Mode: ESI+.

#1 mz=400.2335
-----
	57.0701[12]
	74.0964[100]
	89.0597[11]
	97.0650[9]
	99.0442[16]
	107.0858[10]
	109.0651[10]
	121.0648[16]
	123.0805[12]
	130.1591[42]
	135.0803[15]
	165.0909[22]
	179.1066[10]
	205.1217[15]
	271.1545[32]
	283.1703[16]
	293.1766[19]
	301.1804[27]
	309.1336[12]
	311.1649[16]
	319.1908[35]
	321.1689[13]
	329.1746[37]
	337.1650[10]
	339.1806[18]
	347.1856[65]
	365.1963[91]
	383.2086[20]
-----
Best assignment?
The ion is C20H34NO7+. Confidence 0.94. Eluted at 4.5 min.
Assigned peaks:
383.2086 C20H31O7+
365.1963 C20H29O6+
347.1856 C20H27O5+
339.1806 C18H27O6+
337.1650 C18H25O6+
329.1746 C20H25O4+
321.1689 C18H25O5+
319.1908 C19H27O4+
311.1649 C20H23O3+
301.1804 C19H25O3+
293.1766 C17H25O4+
283.1703 C19H23O2+
271.1545 C14H23O5+
205.1217 C13H17O2+
179.1066 C11H15O2+
165.0909 C10H13O2+
135.0803 C9H11O+
123.0805 C8H11O+
121.0648 C8H9O+
109.0651 C7H9O+
107.0858 C8H11+
99.0442 C5H7O2+
97.0650 C6H9O+
89.0597 C4H9O2+
57.0701 C4H9+

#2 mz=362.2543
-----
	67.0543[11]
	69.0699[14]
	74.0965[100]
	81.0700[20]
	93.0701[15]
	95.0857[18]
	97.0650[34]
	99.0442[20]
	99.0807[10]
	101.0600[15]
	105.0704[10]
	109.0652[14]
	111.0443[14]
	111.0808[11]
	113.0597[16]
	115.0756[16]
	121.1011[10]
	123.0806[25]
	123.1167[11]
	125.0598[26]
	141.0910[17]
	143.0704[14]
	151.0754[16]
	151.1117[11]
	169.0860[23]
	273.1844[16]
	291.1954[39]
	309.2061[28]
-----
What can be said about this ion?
The ion is C18H36NO6+. Confidence 1.00. Eluted at 4.6 min.
Assigned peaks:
309.2061 C18H29O4+
291.1954 C18H27O3+
273.1844 C18H25O2+
169.0860 C9H13O3+
151.1117 C10H15O+
151.0754 C9H11O2+
143.0704 C7H11O3+
141.0910 C8H13O2+
125.0598 C7H9O2+
123.1167 C9H15+
123.0806 C8H11O+
121.1011 C9H13+
115.0756 C6H11O2+
113.0597 C6H9O2+
111.0808 C7H11O+
111.0443 C6H7O2+
109.0652 C7H9O+
105.0704 C8H9+
101.0600 C5H9O2+
99.0807 C6H11O+
99.0442 C5H7O2+
97.0650 C6H9O+
95.0857 C7H11+
93.0701 C7H9+
81.0700 C6H9+
69.0699 C5H9+
67.0543 C5H7+

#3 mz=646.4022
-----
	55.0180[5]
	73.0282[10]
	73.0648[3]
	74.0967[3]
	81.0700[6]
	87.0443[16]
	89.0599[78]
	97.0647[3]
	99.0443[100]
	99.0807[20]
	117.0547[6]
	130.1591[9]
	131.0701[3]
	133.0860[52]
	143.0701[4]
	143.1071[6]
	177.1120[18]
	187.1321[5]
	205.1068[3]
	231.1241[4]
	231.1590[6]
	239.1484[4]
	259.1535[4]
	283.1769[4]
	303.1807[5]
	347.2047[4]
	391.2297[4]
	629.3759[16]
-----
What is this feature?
Likely formula C29H56O14 ([M+NH4]+, ion C29H60NO14+). Confidence 0.98. Eluted at 4.9 min.
Ranked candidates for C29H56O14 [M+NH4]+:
C#CCOCCOCCOCCOCCOCCOCCOCCOCCOCCOCCOCCOCCOCCO: 21%
none of these: 79%
Assigned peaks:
629.3759 C29H57O14+
347.2047 C17H31O7+
303.1807 C15H27O6+
239.1484 C10H23O6+
231.1590 C12H23O4+
231.1241 C11H19O5+
187.1321 C10H19O3+
177.1120 C8H17O4+
143.1071 C8H15O2+
143.0701 C7H11O3+
133.0860 C6H13O3+
117.0547 C5H9O3+
99.0807 C6H11O+
99.0443 C5H7O2+
89.0599 C4H9O2+
87.0443 C4H7O2+
81.0700 C6H9+
73.0282 C3H5O2+
55.0180 C3H3O+

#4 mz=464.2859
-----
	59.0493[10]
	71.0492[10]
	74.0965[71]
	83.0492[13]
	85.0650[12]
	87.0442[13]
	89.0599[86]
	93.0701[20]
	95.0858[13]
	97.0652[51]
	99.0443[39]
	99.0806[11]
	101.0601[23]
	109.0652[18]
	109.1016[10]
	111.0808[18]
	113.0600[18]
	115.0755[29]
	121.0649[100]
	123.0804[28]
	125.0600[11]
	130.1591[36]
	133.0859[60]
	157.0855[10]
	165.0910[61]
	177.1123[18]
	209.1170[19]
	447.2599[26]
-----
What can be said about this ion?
The ion is C22H42NO9+. Confidence 0.97. Eluted at 5.0 min.
Assigned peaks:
447.2599 C22H39O9+
209.1170 C12H17O3+
177.1123 C8H17O4+
165.0910 C10H13O2+
157.0855 C8H13O3+
133.0859 C6H13O3+
125.0600 C7H9O2+
123.0804 C8H11O+
121.0649 C8H9O+
115.0755 C6H11O2+
113.0600 C6H9O2+
111.0808 C7H11O+
109.1016 C8H13+
109.0652 C7H9O+
101.0601 C5H9O2+
99.0806 C6H11O+
99.0443 C5H7O2+
97.0652 C6H9O+
95.0858 C7H11+
93.0701 C7H9+
89.0599 C4H9O2+
87.0442 C4H7O2+
85.0650 C5H9O+
83.0492 C5H7O+
71.0492 C4H7O+
59.0493 C3H7O+

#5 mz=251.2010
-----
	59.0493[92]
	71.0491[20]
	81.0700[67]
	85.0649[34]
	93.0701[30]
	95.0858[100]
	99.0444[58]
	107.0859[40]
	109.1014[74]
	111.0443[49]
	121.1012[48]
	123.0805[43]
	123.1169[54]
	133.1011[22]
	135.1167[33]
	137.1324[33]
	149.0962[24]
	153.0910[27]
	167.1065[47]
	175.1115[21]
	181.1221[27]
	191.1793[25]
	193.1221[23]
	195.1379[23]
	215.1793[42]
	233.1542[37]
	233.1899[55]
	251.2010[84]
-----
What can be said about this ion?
The ion is C16H27O2+. Confidence 1.00. Eluted at 4.6 min.
Assigned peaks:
251.2010 precursor
233.1899 C16H25O+
215.1793 C16H23+
195.1379 C12H19O2+
193.1221 C12H17O2+
191.1793 C14H23+
181.1221 C11H17O2+
167.1065 C10H15O2+
153.0910 C9H13O2+
149.0962 C10H13O+
137.1324 C10H17+
135.1167 C10H15+
133.1011 C10H13+
123.1169 C9H15+
123.0805 C8H11O+
121.1012 C9H13+
111.0443 C6H7O2+
109.1014 C8H13+
107.0859 C8H11+
99.0444 C5H7O2+
95.0858 C7H11+
93.0701 C7H9+
85.0649 C5H9O+
81.0700 C6H9+
71.0491 C4H7O+
59.0493 C3H7O+

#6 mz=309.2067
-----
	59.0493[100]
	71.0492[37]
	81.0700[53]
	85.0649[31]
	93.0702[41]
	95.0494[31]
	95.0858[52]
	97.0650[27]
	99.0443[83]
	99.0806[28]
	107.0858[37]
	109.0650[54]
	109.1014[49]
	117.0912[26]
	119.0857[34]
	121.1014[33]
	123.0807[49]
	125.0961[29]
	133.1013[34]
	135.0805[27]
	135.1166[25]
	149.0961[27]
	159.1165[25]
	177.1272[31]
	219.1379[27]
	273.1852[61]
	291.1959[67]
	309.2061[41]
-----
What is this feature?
The ion is C18H29O4+. Confidence 0.99. Eluted at 4.7 min.
Assigned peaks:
309.2061 precursor
291.1959 C18H27O3+
273.1852 C18H25O2+
219.1379 C14H19O2+
177.1272 C12H17O+
159.1165 C12H15+
149.0961 C10H13O+
135.1166 C10H15+
135.0805 C9H11O+
133.1013 C10H13+
125.0961 C8H13O+
123.0807 C8H11O+
121.1014 C9H13+
119.0857 C9H11+
117.0912 C6H13O2+
109.1014 C8H13+
109.0650 C7H9O+
107.0858 C8H11+
99.0806 C6H11O+
99.0443 C5H7O2+
97.0650 C6H9O+
95.0858 C7H11+
95.0494 C6H7O+
93.0702 C7H9+
85.0649 C5H9O+
81.0700 C6H9+
71.0492 C4H7O+
59.0493 C3H7O+

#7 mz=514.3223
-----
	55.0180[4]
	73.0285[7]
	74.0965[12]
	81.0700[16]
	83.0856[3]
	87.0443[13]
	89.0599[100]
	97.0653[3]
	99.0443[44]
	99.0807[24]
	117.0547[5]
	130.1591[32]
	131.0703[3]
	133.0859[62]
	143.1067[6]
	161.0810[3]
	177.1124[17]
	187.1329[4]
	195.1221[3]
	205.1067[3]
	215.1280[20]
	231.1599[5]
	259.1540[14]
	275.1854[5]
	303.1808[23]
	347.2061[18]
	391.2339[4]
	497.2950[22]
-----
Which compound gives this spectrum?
The ion is C23H48NO11+. Confidence 0.99. Eluted at 4.7 min.
Assigned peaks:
497.2950 C23H45O11+
275.1854 C14H27O5+
259.1540 C13H23O5+
231.1599 C12H23O4+
215.1280 C11H19O4+
187.1329 C10H19O3+
177.1124 C8H17O4+
143.1067 C8H15O2+
133.0859 C6H13O3+
117.0547 C5H9O3+
99.0807 C6H11O+
99.0443 C5H7O2+
89.0599 C4H9O2+
87.0443 C4H7O2+
81.0700 C6H9+
73.0285 C3H5O2+
55.0180 C3H3O+

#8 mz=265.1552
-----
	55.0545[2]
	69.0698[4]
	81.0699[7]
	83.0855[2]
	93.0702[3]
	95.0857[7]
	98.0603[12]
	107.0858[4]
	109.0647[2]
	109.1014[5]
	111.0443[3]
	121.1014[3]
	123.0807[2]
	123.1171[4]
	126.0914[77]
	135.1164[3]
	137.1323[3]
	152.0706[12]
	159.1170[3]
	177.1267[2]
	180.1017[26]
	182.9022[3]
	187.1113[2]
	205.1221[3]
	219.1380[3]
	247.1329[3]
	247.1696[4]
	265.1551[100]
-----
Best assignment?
The ion is C14H21N2O3+. This ion alone may not settle the call. Confidence 0.94. Eluted at 4.8 min.
Assigned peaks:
265.1551 precursor
205.1221 C13H17O2+
180.1017 C10H14NO2+
152.0706 C8H10NO2+
135.1164 C10H15+
126.0914 C7H12NO+
123.1171 C9H15+
121.1014 C9H13+
109.1014 C8H13+
107.0858 C8H11+
98.0603 C5H8NO+
95.0857 C7H11+
81.0699 C6H9+
69.0698 C5H9+

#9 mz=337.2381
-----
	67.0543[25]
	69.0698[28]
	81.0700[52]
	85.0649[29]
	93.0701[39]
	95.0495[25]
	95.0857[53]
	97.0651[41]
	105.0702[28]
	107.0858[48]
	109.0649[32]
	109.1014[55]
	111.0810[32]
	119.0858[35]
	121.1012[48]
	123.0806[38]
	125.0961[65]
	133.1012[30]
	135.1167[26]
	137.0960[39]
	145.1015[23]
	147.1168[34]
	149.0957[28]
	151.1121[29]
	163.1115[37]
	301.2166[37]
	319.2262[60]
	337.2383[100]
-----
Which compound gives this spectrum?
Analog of FA 18:4;O; mass difference +44.0262, +C2H4O. Ion C20H33O4+, neutral C20H32O4. The formula is firmer than the structure. Eluted at 4.8 min.
Assigned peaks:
337.2383 precursor
319.2262 C20H31O3+
301.2166 C20H29O2+
163.1115 C11H15O+
151.1121 C10H15O+
149.0957 C10H13O+
147.1168 C11H15+
145.1015 C11H13+
137.0960 C9H13O+
135.1167 C10H15+
133.1012 C10H13+
125.0961 C8H13O+
123.0806 C8H11O+
121.1012 C9H13+
119.0858 C9H11+
111.0810 C7H11O+
109.1014 C8H13+
107.0858 C8H11+
105.0702 C8H9+
97.0651 C6H9O+
95.0857 C7H11+
95.0495 C6H7O+
93.0701 C7H9+
81.0700 C6H9+
69.0698 C5H9+
67.0543 C5H7+

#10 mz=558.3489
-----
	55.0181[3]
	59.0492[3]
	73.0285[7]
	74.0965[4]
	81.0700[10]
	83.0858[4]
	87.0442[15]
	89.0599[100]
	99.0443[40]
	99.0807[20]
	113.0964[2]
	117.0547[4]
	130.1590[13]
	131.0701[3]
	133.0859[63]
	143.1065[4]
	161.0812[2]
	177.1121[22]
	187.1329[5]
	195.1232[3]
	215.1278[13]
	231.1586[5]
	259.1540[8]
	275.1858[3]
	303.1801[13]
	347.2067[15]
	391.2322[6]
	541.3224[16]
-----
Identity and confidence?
Likely formula C25H48O12 ([M+NH4]+, ion C25H52NO12+). Confidence 0.97. Eluted at 4.8 min.
Assigned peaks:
541.3224 C25H49O12+
303.1801 C15H27O6+
259.1540 C13H23O5+
231.1586 C12H23O4+
215.1278 C11H19O4+
187.1329 C10H19O3+
177.1121 C8H17O4+
133.0859 C6H13O3+
117.0547 C5H9O3+
99.0807 C6H11O+
99.0443 C5H7O2+
89.0599 C4H9O2+
87.0442 C4H7O2+
83.0858 C6H11+
81.0700 C6H9+
73.0285 C3H5O2+

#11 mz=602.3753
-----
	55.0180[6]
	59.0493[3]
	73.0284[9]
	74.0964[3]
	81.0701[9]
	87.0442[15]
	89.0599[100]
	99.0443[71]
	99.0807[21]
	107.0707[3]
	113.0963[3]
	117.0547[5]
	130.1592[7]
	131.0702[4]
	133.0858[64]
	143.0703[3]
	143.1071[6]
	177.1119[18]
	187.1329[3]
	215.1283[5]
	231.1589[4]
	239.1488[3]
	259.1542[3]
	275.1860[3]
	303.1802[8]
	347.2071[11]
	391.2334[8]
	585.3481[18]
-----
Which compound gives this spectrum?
Likely formula C27H52O13 ([M+NH4]+, ion C27H56NO13+). Confidence 0.99. Eluted at 4.8 min.
Assigned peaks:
585.3481 C27H53O13+
303.1802 C15H27O6+
231.1589 C12H23O4+
215.1283 C11H19O4+
177.1119 C8H17O4+
143.1071 C8H15O2+
133.0858 C6H13O3+
131.0702 C6H11O3+
117.0547 C5H9O3+
99.0807 C6H11O+
99.0443 C5H7O2+
89.0599 C4H9O2+
87.0442 C4H7O2+
81.0701 C6H9+
73.0284 C3H5O2+
55.0180 C3H3O+

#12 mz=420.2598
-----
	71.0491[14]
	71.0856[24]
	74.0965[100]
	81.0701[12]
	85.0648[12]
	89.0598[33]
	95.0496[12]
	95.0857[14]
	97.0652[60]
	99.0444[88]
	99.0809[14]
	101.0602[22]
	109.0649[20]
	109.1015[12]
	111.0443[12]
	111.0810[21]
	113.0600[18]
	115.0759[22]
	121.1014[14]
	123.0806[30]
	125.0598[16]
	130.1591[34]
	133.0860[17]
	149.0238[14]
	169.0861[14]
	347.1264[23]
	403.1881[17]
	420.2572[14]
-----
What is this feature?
The ion is C20H38NO8+. Confidence 0.96. Eluted at 5.0 min.
Assigned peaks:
420.2572 precursor
169.0861 C9H13O3+
149.0238 C8H5O3+
133.0860 C6H13O3+
125.0598 C7H9O2+
123.0806 C8H11O+
121.1014 C9H13+
115.0759 C6H11O2+
113.0600 C6H9O2+
111.0810 C7H11O+
111.0443 C6H7O2+
109.1015 C8H13+
109.0649 C7H9O+
101.0602 C5H9O2+
99.0809 C6H11O+
99.0444 C5H7O2+
97.0652 C6H9O+
95.0857 C7H11+
95.0496 C6H7O+
89.0598 C4H9O2+
85.0648 C5H9O+
81.0701 C6H9+
71.0856 C5H11+
71.0491 C4H7O+

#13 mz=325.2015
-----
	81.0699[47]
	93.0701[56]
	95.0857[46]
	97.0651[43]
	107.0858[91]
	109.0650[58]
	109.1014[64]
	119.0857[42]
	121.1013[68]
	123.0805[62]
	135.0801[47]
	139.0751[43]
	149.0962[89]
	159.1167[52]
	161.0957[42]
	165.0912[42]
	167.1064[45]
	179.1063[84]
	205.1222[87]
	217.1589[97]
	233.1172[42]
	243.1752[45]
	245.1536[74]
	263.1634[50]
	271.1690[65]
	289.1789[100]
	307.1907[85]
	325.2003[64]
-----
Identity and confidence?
The ion is C18H29O5+. Confidence 1.00. Eluted at 4.3 min.
Assigned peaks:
325.2003 precursor
307.1907 C18H27O4+
289.1789 C18H25O3+
271.1690 C18H23O2+
263.1634 C16H23O3+
245.1536 C16H21O2+
243.1752 C17H23O+
217.1589 C15H21O+
205.1222 C13H17O2+
179.1063 C11H15O2+
167.1064 C10H15O2+
165.0912 C10H13O2+
161.0957 C11H13O+
159.1167 C12H15+
149.0962 C10H13O+
139.0751 C8H11O2+
135.0801 C9H11O+
123.0805 C8H11O+
121.1013 C9H13+
119.0857 C9H11+
109.1014 C8H13+
109.0650 C7H9O+
107.0858 C8H11+
97.0651 C6H9O+
95.0857 C7H11+
93.0701 C7H9+
81.0699 C6H9+

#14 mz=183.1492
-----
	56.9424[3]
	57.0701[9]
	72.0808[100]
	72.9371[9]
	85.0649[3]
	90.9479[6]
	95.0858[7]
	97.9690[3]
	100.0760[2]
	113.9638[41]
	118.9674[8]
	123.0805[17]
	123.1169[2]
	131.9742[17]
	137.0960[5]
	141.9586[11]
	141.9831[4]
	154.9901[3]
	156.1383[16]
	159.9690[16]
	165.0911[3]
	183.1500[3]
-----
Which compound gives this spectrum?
Likely formula C10H18N2O ([M+H]+, ion C10H19N2O+). Confidence 0.93. Eluted at 4.8 min.
Assigned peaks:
183.1500 precursor
156.1383 C9H18NO+
137.0960 C9H13O+
123.0805 C8H11O+
95.0858 C7H11+
72.0808 C4H10N+
57.0701 C4H9+

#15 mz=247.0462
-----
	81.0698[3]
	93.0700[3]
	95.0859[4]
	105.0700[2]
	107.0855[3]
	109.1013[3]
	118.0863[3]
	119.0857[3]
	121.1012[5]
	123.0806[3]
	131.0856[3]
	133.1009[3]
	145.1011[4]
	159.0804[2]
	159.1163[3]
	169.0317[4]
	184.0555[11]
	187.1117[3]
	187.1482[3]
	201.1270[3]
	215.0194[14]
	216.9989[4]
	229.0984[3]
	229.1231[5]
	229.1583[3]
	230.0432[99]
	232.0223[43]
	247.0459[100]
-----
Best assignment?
Likely formula C10H14O3S2 ([M+H]+, ion C10H15O3S2+). Confidence 0.93. Eluted at 4.9 min.
Assigned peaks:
247.0459 precursor
232.0223 C9H12O3S2+•
230.0432 C10H14O2S2+•
215.0194 C9H11O2S2+
184.0555 C9H12O2S+•
121.1012 C9H13+
95.0859 C7H11+

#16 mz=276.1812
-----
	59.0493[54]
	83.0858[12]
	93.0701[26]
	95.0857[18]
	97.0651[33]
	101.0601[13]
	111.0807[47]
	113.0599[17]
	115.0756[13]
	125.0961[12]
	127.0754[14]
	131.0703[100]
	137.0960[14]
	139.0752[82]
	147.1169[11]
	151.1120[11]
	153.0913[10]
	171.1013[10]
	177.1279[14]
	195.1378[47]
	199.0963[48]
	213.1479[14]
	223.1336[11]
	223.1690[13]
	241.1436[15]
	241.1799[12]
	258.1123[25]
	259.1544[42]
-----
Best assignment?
The ion is C13H26NO5+. Confidence 0.97. Eluted at 4.5 min.
Assigned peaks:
259.1544 C13H23O5+
241.1436 C13H21O4+
223.1336 C13H19O3+
213.1479 C12H21O3+
199.0963 C10H15O4+
195.1378 C12H19O2+
177.1279 C12H17O+
171.1013 C9H15O3+
151.1120 C10H15O+
147.1169 C11H15+
139.0752 C8H11O2+
137.0960 C9H13O+
131.0703 C6H11O3+
127.0754 C7H11O2+
125.0961 C8H13O+
115.0756 C6H11O2+
113.0599 C6H9O2+
111.0807 C7H11O+
101.0601 C5H9O2+
97.0651 C6H9O+
95.0857 C7H11+
93.0701 C7H9+
83.0858 C6H11+
59.0493 C3H7O+

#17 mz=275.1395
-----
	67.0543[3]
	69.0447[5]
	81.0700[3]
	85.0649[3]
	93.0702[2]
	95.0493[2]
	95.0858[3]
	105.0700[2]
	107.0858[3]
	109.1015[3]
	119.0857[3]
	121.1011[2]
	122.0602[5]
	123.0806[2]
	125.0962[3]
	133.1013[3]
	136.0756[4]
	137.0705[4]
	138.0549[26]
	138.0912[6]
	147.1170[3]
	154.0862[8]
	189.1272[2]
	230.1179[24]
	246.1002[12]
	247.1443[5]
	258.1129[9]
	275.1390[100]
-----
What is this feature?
Likely formula C15H18N2O3 ([M+H]+, ion C15H19N2O3+). Confidence 0.82. Eluted at 4.4 min.
Assigned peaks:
275.1390 precursor
258.1129 C15H16NO3+
247.1443 C14H19N2O2+
246.1002 C13H14N2O3+•
230.1179 C14H16NO2+
189.1272 C13H17O+
154.0862 C8H12NO2+
147.1170 C11H15+
138.0912 C8H12NO+
138.0549 C7H8NO2+
137.0705 C7H9N2O+
136.0756 C8H10NO+
133.1013 C10H13+
125.0962 C8H13O+
123.0806 C8H11O+
122.0602 C7H8NO+
121.1011 C9H13+
119.0857 C9H11+
109.1015 C8H13+
107.0858 C8H11+
105.0700 C8H9+
95.0858 C7H11+
95.0493 C6H7O+
93.0702 C7H9+
85.0649 C5H9O+
81.0700 C6H9+
69.0447 C3H5N2+
67.0543 C5H7+

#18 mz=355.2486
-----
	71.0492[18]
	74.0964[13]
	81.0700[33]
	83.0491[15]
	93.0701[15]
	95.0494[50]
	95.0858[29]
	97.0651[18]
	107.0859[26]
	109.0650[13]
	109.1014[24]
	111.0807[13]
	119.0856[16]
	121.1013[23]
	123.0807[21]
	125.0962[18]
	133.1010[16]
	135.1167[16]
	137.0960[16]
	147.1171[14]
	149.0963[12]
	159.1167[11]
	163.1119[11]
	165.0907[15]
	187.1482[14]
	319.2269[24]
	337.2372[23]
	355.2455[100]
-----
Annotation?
The ion is C20H35O5+. Confidence 1.00. Eluted at 4.6 min.
Assigned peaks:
355.2455 precursor
337.2372 C20H33O4+
319.2269 C20H31O3+
187.1482 C14H19+
165.0907 C10H13O2+
163.1119 C11H15O+
159.1167 C12H15+
149.0963 C10H13O+
147.1171 C11H15+
137.0960 C9H13O+
135.1167 C10H15+
133.1010 C10H13+
125.0962 C8H13O+
123.0807 C8H11O+
121.1013 C9H13+
119.0856 C9H11+
111.0807 C7H11O+
109.1014 C8H13+
109.0650 C7H9O+
107.0859 C8H11+
97.0651 C6H9O+
95.0858 C7H11+
95.0494 C6H7O+
93.0701 C7H9+
83.0491 C5H7O+
81.0700 C6H9+
71.0492 C4H7O+

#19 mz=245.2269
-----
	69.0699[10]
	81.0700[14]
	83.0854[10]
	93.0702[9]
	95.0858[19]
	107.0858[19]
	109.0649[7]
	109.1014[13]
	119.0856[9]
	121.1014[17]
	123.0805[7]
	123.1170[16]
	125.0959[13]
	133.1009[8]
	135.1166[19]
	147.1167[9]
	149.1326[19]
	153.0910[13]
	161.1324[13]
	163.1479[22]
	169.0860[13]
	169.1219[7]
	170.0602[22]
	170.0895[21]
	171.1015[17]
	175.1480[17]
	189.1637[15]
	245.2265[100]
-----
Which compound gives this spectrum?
The ion is C18H29+. Confidence 0.99. Eluted at 4.5 min.
Assigned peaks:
245.2265 precursor
189.1637 C14H21+
175.1480 C13H19+
163.1479 C12H19+
161.1324 C12H17+
149.1326 C11H17+
147.1167 C11H15+
135.1166 C10H15+
133.1009 C10H13+
123.1170 C9H15+
121.1014 C9H13+
119.0856 C9H11+
109.1014 C8H13+
107.0858 C8H11+
95.0858 C7H11+
93.0702 C7H9+
83.0854 C6H11+
81.0700 C6H9+
69.0699 C5H9+

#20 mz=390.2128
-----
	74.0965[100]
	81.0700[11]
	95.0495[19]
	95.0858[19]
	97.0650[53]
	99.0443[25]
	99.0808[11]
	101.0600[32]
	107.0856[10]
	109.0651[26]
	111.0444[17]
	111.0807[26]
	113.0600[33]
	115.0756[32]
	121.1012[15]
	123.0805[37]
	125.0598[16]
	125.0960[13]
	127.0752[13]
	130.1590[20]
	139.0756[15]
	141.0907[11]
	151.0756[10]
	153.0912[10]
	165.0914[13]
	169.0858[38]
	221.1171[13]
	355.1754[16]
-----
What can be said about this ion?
The ion is C18H32NO8+. Confidence 0.91. Eluted at 4.7 min.
Assigned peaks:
355.1754 C18H27O7+
169.0858 C9H13O3+
165.0914 C10H13O2+
153.0912 C9H13O2+
151.0756 C9H11O2+
141.0907 C8H13O2+
139.0756 C8H11O2+
127.0752 C7H11O2+
125.0960 C8H13O+
125.0598 C7H9O2+
123.0805 C8H11O+
121.1012 C9H13+
115.0756 C6H11O2+
113.0600 C6H9O2+
111.0807 C7H11O+
111.0444 C6H7O2+
109.0651 C7H9O+
107.0856 C8H11+
101.0600 C5H9O2+
99.0808 C6H11O+
99.0443 C5H7O2+
97.0650 C6H9O+
95.0858 C7H11+
95.0495 C6H7O+
81.0700 C6H9+

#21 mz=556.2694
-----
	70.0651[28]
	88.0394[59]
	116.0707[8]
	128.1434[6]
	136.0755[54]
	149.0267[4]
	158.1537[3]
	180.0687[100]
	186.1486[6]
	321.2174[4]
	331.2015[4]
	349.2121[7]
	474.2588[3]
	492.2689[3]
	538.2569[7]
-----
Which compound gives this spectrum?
Likely formula C26H41N3O8S ([M+H]+, ion C26H42N3O8S+). Confidence 0.99. Eluted at 4.8 min.
Ranked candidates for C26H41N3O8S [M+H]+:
CCCCCCCC(NC=O)C(O)C(=O)NC(Cc1ccc(O)cc1)C(=O)N(C)C(CC[S+](C)[O-])C(=O)O (in silico): 14%
none of these: 86%
Assigned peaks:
538.2569 C26H40N3O7S+
349.2121 C19H29N2O4+
186.1486 C10H20NO2+
180.0687 C6H14NO3S+
149.0267 C5H9O3S+
136.0755 C8H10NO+
128.1434 C8H18N+
116.0707 C5H10NO2+
88.0394 C3H6NO2+
70.0651 C4H8N+

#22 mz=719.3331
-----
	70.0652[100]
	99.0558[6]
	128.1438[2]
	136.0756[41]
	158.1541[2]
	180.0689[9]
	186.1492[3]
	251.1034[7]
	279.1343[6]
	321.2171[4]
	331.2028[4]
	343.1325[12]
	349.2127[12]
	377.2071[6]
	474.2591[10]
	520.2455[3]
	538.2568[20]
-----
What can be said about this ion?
Likely formula C35H50N4O10S ([M+H]+, ion C35H51N4O10S+). Confidence 0.99. Eluted at 5.0 min.
Assigned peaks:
349.2127 C19H29N2O4+
331.2028 C19H27N2O3+
321.2171 C18H29N2O3+
279.1343 C14H19N2O4+
251.1034 C12H15N2O4+
180.0689 C6H14NO3S+
136.0756 C8H10NO+
99.0558 C4H7N2O+
70.0652 C4H8N+

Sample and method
Study organism: Cyanobacteria
Instrument: Q Exactive
Study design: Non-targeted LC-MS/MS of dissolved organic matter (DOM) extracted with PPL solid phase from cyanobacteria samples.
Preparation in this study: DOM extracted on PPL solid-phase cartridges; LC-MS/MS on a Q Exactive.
Extract: PPL solid phase extraction
Material: dissolved organic matter PPL extract
Study: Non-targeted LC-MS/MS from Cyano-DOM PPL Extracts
